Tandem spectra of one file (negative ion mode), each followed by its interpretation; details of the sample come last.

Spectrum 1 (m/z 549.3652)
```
59.0139 100 = C2H3O2-
71.0139 14 = C3H3O2-
73.0296 5 = C3H5O2-
85.0297 9 = C4H5O2-
101.0246 8 = C4H5O3-
113.0247 9 = C5H5O3-
345.3015 9 = C20H41O4-
489.3438 33 = C26H49O8-
507.3542 18 = C26H51O9-
```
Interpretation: Ion formula C28H53O10-; adduct and structure open. (p = 0.99). CE 27.5.

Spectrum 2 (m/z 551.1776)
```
122.0376 8
132.0217 15
133.0299 4 = C8H5O2-
134.0376 21 = C8H6O2-•
135.0457 8 = C8H7O2-
149.0611 4 = C9H9O2-
150.0324 50 = C8H6O3-•
160.0168 59
165.0559 83 = C9H9O3-
175.0402 79 = C10H7O3-
193.0508 17 = C10H9O4-
337.0932 100 = C16H17O8-
338.0952 5
551.1772 27 = precursor
```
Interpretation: Likely formula C26H32O13 ([M-H]-, ion C26H31O13-). (p = 1.00). CE 27.5.

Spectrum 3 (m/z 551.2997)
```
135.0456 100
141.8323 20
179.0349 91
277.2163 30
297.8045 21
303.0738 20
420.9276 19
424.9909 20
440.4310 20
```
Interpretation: No annotation. CE 27.5.

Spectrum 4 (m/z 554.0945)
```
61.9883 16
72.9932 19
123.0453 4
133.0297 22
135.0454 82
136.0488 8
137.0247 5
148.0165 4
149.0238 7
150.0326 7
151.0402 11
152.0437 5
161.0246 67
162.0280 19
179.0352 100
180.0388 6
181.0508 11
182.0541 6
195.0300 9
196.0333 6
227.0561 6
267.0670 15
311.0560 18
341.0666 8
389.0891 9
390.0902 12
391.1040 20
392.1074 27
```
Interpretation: No annotation. CE 27.5.

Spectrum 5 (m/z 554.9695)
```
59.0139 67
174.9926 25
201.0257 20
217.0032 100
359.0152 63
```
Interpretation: No confident match or formula. CE 27.5.

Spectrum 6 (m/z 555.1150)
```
59.0138 72 = C2H3O2-
72.9932 28 = C2HO3-
109.0296 67 = C6H5O2-
123.0451 15 = C7H7O2-
133.0295 10 = C8H5O2-
134.0377 7
135.0453 100 = C8H7O2-
147.0456 7 = C9H7O2-
151.0403 6 = C8H7O3-
159.0455 15 = C10H7O2-
161.0246 20 = C9H5O3-
173.0245 8
174.9925 32
179.0350 46 = C9H7O4-
185.0245 51
186.0320 7
197.0452 22 = C9H9O5-
201.0258 14 = C4H9O9-
203.0347 7 = C11H7O4-
217.0031 98
223.0765 6 = C15H11O2-
241.0870 14 = C15H13O3-
269.0816 8 = C16H13O4-
295.0614 91 = C17H11O5-
313.0717 14 = C17H13O6-
357.0625 13 = C18H13O8-
359.0151 46
374.9923 19
```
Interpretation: Likely formula C27H24O13 ([M-H]-, ion C27H23O13-). (p = 0.96). CE 27.5.

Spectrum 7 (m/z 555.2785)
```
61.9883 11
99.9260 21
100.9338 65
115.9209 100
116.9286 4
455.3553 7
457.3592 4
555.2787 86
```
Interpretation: Not annotated. CE 27.5.

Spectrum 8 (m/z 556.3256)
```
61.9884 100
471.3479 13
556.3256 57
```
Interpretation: Not annotated. CE 27.5.

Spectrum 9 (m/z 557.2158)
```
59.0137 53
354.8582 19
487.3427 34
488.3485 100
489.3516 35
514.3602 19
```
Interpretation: No annotation. CE 27.5.

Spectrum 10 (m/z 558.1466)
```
61.9883 100
135.0455 5 = C8H7O2-
495.1515 6
```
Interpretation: Precursor ion composition C23H28NO15-; no structure assigned. CE 27.5.

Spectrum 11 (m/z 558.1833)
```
59.0139 17 = C2H3O2-
61.9884 100
247.1338 7 = C15H19O3-
391.1768 10 = C21H27O7-
```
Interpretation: Level 4: C24H32NO14-. CE 27.5.

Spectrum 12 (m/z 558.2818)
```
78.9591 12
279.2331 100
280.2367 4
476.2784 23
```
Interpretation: Unassigned. CE 27.5.

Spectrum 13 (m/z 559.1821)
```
59.0139 9 = C2H3O2-
71.0139 3 = C3H3O2-
72.9931 2 = C2HO3-
73.0295 2 = C3H5O2-
109.0295 3 = C6H5O2-
135.0455 5 = C8H7O2-
179.0347 3 = C9H7O4-
197.0456 3 = C9H9O5-
253.0502 2 = C15H9O4-
268.0732 2
269.0819 4 = C16H13O4-
281.0454 2 = C16H9O5-
295.0609 2 = C17H11O5-
296.0688 6 = C17H12O5-•
297.0759 2
309.0767 2 = C18H13O5-
321.0404 2
325.0721 2 = C18H13O6-
339.0500 2
341.1033 5 = C19H17O6-
354.0736 3
369.0983 13 = C20H17O7-
383.1117 4
487.1263 4 = C24H23O11-
499.1632 3 = C26H27O10-
517.1689 3
544.1595 19 = C27H28O12-•
559.1824 100 = precursor
```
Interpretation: Ion formula C28H31O12-; adduct and structure open. (p = 0.97). CE 27.5.

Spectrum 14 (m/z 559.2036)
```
59.0139 100 = C2H3O2-
71.0139 43 = C3H3O2-
73.0295 16 = C3H5O2-
83.0139 5 = C4H3O2-
85.0296 23 = C4H5O2-
87.0089 9 = C3H3O3-
89.0245 17 = C3H5O3-
95.0139 6 = C5H3O2-
97.0295 4 = C5H5O2-
101.0245 15 = C4H5O3-
113.0246 39 = C5H5O3-
119.0349 4 = C4H7O4-
125.0244 7 = C6H5O3-
127.0401 5 = C6H7O3-
134.0376 12 = C8H6O2-•
143.0347 6 = C6H7O4-
149.0608 10 = C9H9O2-
155.0354 7 = C7H7O4-
161.0452 5 = C6H9O5-
167.0712 5 = C9H11O3-
203.0562 8 = C8H11O6-
311.1142 11 = C15H19O7-
329.1253 9 = C15H21O8-
371.1346 8 = C17H23O9-
457.1694 9
475.1822 29 = C21H31O12-
499.1826 7 = C23H31O12-
517.1930 58 = C23H33O13-
```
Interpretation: Ion formula C25H35O14-; adduct and structure open. (p = 1.00). CE 27.5.

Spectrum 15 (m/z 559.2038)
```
59.0139 100 = C2H3O2-
71.0139 46 = C3H3O2-
73.0295 16 = C3H5O2-
83.0142 6 = C4H3O2-
85.0296 18 = C4H5O2-
87.0088 10 = C3H3O3-
89.0245 18 = C3H5O3-
95.0141 6 = C5H3O2-
97.0298 6 = C5H5O2-
101.0247 17 = C4H5O3-
113.0247 36 = C5H5O3-
119.0353 7 = C4H7O4-
125.0247 10 = C6H5O3-
127.0405 5 = C6H7O3-
134.0373 14 = C8H6O2-•
143.0356 4 = C6H7O4-
149.0611 10 = C9H9O2-
155.0352 6 = C7H7O4-
167.0716 6 = C9H11O3-
203.0561 8 = C8H11O6-
311.1142 10 = C15H19O7-
329.1241 6 = C15H21O8-
371.1360 6 = C17H23O9-
457.1707 8 = C21H29O11-
475.1819 25 = C21H31O12-
499.1808 5
517.1933 62 = C23H33O13-
```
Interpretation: Ion formula C25H35O14-; adduct and structure open. (p = 1.00). CE 27.5.

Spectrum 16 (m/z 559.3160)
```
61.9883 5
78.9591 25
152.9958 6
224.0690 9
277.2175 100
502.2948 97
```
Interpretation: No confident match or formula. CE 27.5.

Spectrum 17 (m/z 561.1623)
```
59.0139 12 = C2H3O2-
71.0139 4 = C3H3O2-
132.0220 23
134.0376 20 = C8H6O2-•
135.0455 7 = C8H7O2-
149.0247 8 = C8H5O3-
160.0168 86
161.0246 8 = C9H5O3-
164.0475 7
175.0049 12
175.0402 100 = C10H7O3-
176.0447 4
190.0272 31 = C10H6O4-•
193.0508 19 = C10H9O4-
205.0508 40 = C11H9O4-
217.0509 7 = C12H9O4-
223.0612 15 = C11H11O5-
265.0716 7 = C13H13O6-
295.0852 5
325.0936 7 = C15H17O8-
337.0937 7 = C16H17O8-
367.1037 28 = C17H19O9-
501.3063 5
561.1630 6 = precursor
```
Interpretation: Likely formula C27H30O13 ([M-H]-, ion C27H29O13-). Likely class: Cinnamic acids and derivatives. (p = 1.00). CE 27.5.

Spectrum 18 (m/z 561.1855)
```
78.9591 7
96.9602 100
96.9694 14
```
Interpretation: No confident match or formula. CE 27.5.

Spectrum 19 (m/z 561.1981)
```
57.0345 100 = C3H5O-
59.0139 19 = C2H3O2-
99.0453 41 = C5H7O2-
101.0245 20 = C4H5O3-
125.0250 4 = C6H5O3-
135.0455 8 = C8H7O2-
136.0170 8
150.0324 4
151.0406 9 = C8H7O3-
161.0246 8 = C9H5O3-
179.0351 4 = C9H7O4-
188.0480 9
203.0715 10 = C12H11O3-
321.0399 4
327.1242 10 = C19H19O5-
339.1245 10 = C20H19O5-
417.1555 4 = C22H25O8-
459.1666 8 = C24H27O9-
499.1982 15 = C27H31O9-
```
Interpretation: Likely formula C28H34O12 ([M-H]-, ion C28H33O12-). (p = 0.99). CE 27.5.

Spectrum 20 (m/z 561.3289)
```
59.0139 100 = C2H3O2-
71.0139 21 = C3H3O2-
73.0296 9 = C3H5O2-
83.0139 5 = C4H3O2-
85.0296 14 = C4H5O2-
101.0245 17 = C4H5O3-
113.0247 9 = C5H5O3-
134.0379 5
160.0168 6
175.0404 5 = C10H7O3-
193.0510 6 = C10H9O4-
235.0622 4 = C12H11O5-
344.1848 7
357.2651 9 = C20H37O5-
362.1953 15
483.2959 7 = C26H43O8-
501.3077 99 = C26H45O9-
502.3108 6
519.3181 36 = C26H47O10-
561.3317 4 = precursor
```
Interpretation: Ion formula C28H49O11-; adduct and structure open. (p = 0.97). CE 27.5.

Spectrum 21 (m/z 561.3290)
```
59.0139 100 = C2H3O2-
71.0139 19 = C3H3O2-
73.0295 9 = C3H5O2-
83.0139 7 = C4H3O2-
85.0296 14 = C4H5O2-
101.0246 17 = C4H5O3-
113.0245 10 = C5H5O3-
134.0377 5
135.0455 10 = C8H7O2-
160.0163 5
161.0246 7 = C9H5O3-
175.0403 6 = C10H7O3-
193.0507 7 = C10H9O4-
235.0615 11 = C12H11O5-
265.0719 5 = C13H13O6-
295.0843 5
357.2641 5 = C20H37O5-
362.1945 7
371.2083 6 = C19H31O7-
389.2191 8 = C19H33O8-
483.2983 5 = C26H43O8-
501.3076 91 = C26H45O9-
502.3091 6
519.3184 35 = C26H47O10-
```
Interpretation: Ion formula C28H49O11-; adduct and structure open. (p = 0.97). CE 27.5.

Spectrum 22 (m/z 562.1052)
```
61.9884 100
149.0609 12 = C9H9O2-
219.0303 5 = C11H7O5-
237.0411 6 = C11H9O6-
259.0251 4 = C13H7O6-
337.0571 13 = C15H13O9-
481.0992 24
499.1091 6
```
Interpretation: The ion is best explained as C21H24NO17-. CE 27.5.
